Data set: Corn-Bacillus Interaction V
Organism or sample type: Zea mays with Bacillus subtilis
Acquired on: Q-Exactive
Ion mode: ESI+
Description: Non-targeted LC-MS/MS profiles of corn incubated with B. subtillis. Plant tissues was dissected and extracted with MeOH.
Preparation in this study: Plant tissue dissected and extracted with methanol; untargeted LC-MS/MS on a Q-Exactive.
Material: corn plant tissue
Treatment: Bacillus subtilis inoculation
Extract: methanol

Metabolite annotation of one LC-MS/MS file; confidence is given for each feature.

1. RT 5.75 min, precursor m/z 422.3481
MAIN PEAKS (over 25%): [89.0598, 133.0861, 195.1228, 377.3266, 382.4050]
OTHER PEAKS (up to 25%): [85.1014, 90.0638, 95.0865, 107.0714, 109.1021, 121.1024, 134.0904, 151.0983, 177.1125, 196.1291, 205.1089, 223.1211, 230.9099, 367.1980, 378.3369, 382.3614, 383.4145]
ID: Ion C22H48NO6+, likely [M+NH4]+ of C22H44O6; structure open.
Structure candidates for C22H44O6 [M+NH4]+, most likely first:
- CCCCCCCCCCCCCOCCOCCOCCOCCOC=O (in silico), p=0.12
- other, p=0.88
Fragment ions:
- 85.1014 = C6H13+
- 95.0865 = C7H11+
- 195.1228 = C8H19O5+
- 377.3266 = C21H45O5+ (CH3NO lost)

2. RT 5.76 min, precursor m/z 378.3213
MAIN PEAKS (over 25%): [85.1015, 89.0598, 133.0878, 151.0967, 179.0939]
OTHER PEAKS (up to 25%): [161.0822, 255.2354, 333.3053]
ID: Ion formula C20H44NO5+; adduct and structure open.
Fragment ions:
- 85.1015 = C6H13+
- 151.0967 = C6H15O4+

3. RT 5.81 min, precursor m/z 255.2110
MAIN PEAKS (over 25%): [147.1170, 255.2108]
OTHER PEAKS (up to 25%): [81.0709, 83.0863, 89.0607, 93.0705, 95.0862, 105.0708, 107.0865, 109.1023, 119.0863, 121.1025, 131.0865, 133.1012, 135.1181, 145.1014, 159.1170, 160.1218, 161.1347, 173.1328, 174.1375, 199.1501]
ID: Ion formula C19H27+; adduct and structure open. Likely class: Steroids and steroid derivatives.
Structure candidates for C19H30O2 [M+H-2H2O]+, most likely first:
- CC12C=CCC1C1C(O)CC3CC(O)CCC3(C)C1CC2, p=0.10
- other, p=0.90
Fragment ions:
- 81.0709 = C6H9+
- 83.0863 = C6H11+
- 93.0705 = C7H9+
- 95.0862 = C7H11+
- 105.0708 = C8H9+
- 107.0865 = C8H11+
- 119.0863 = C9H11+
- 131.0865 = C10H11+
- 133.1012 = C10H13+
- 145.1014 = C11H13+
- 147.1170 = C11H15+
- 159.1170 = C12H15+ (C7H12 lost)
- 173.1328 = C13H17+ (C6H10 lost)
- 255.2108 = C19H27+ (precursor)

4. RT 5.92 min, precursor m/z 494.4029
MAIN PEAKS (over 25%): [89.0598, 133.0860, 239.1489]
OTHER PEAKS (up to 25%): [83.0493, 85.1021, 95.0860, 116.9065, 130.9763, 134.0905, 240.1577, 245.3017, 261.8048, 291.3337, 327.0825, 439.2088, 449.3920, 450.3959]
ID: Ion C26H56NO7+, likely [M+NH4]+ of C26H52O7; structure open.
Fragment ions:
- 85.1021 = C6H13+
- 95.0860 = C7H11+
- 239.1489 = C10H23O6+

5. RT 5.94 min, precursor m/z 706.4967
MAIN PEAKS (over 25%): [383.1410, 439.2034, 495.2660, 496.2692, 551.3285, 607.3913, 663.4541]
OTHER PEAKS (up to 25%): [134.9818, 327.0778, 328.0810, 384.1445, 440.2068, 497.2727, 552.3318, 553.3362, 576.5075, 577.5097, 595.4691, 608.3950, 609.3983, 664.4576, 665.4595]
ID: Unassigned.

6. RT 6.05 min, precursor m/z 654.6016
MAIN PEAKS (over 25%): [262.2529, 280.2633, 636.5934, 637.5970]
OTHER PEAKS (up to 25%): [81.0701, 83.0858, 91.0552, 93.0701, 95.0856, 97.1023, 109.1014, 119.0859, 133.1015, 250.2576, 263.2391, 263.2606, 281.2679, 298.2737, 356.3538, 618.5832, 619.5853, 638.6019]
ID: Ion formula C40H80NO5+; adduct and structure open.
Fragment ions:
- 81.0701 = C6H9+
- 83.0858 = C6H11+
- 91.0552 = C7H7+
- 93.0701 = C7H9+
- 95.0856 = C7H11+
- 109.1014 = C8H13+
- 119.0859 = C9H11+
- 133.1015 = C10H13+
- 262.2529 = C18H32N+
- 280.2633 = C18H34NO+
- 298.2737 = C18H36NO2+
- 356.3538 = C22H46NO2+
- 618.5832 = C40H76NO3+ (2 H2O lost)
- 636.5934 = C40H78NO4+ (H2O lost)

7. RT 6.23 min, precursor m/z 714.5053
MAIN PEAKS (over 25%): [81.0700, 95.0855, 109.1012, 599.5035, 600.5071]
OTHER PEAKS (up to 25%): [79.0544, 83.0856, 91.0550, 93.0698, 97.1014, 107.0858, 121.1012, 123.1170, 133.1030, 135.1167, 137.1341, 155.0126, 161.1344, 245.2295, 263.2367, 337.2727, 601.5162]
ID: Ion formula C39H73NO8P+; adduct and structure open. Likely class: Glycerophospholipids.
Fragment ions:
- 79.0544 = C6H7+
- 81.0700 = C6H9+
- 83.0856 = C6H11+
- 91.0550 = C7H7+
- 93.0698 = C7H9+
- 95.0855 = C7H11+
- 97.1014 = C7H13+
- 107.0858 = C8H11+
- 109.1012 = C8H13+
- 121.1012 = C9H13+
- 123.1170 = C9H15+
- 135.1167 = C10H15+
- 263.2367 = C18H31O+
- 337.2727 = C21H37O3+

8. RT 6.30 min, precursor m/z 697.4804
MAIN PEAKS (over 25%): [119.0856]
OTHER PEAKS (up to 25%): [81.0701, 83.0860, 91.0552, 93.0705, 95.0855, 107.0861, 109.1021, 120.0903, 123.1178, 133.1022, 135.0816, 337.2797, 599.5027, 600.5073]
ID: Ion C39H70O8P+, likely [M+H]+ of C39H69O8P; structure open. Likely class: Glycerophospholipids.
Fragment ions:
- 81.0701 = C6H9+
- 91.0552 = C7H7+
- 95.0855 = C7H11+
- 109.1021 = C8H13+
- 119.0856 = C9H11+
- 599.5027 = C39H67O4+ (H3PO4 lost)

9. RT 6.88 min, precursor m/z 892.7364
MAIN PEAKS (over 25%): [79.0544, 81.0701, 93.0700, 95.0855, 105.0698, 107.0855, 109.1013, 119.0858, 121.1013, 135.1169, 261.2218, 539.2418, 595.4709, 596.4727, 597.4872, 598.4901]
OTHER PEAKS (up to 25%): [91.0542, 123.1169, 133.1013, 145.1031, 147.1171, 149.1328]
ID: triacylglycerol; TG 54:8; C57H94O6; [M+NH4]+.
Fragment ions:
- 79.0544 = C6H7+
- 81.0701 = C6H9+
- 91.0542 = C7H7+
- 93.0700 = C7H9+
- 95.0855 = C7H11+
- 105.0698 = C8H9+
- 107.0855 = C8H11+
- 109.1013 = C8H13+
- 119.0858 = C9H11+
- 121.1013 = C9H13+
- 123.1169 = C9H15+
- 133.1013 = C10H13+
- 135.1169 = C10H15+
- 147.1171 = C11H15+
- 149.1328 = C11H17+
- 261.2218 = C18H29O+
- 595.4709 = C39H63O4+
- 597.4872 = C39H65O4+
